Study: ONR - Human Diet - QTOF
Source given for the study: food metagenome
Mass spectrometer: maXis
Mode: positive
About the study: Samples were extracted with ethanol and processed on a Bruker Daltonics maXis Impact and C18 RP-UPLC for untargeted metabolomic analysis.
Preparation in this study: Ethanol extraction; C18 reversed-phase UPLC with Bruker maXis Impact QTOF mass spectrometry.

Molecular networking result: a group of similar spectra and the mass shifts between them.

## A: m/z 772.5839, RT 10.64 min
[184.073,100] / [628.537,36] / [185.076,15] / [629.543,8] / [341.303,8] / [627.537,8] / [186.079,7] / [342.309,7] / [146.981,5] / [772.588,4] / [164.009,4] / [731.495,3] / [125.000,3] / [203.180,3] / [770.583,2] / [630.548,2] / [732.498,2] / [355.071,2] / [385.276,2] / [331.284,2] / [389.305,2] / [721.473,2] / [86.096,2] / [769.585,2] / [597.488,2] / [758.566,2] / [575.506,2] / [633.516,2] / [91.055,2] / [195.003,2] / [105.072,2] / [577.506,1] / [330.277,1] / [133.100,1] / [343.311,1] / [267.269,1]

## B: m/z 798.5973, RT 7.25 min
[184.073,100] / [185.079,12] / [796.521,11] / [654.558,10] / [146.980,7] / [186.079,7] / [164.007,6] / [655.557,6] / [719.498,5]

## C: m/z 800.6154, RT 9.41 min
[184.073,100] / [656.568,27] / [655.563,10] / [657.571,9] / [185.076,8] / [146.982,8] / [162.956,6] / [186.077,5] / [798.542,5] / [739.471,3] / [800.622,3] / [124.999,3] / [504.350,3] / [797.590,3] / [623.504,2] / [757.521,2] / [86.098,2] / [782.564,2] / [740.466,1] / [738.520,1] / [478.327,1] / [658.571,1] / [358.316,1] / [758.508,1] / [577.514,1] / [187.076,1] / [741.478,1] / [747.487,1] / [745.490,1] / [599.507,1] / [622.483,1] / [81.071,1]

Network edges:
A to B: +26.013, +C2H2
B to C: +2.018, +H2

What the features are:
A: Tentative composition C43H83NO8P+.
B: Likely formula C45H84NO8P ([M+H]+, ion C45H85NO8P+). Likely class: Glycerophospholipids.
C: Likely formula C45H86NO8P ([M+H]+, ion C45H87NO8P+). Likely class: Glycerophospholipids.
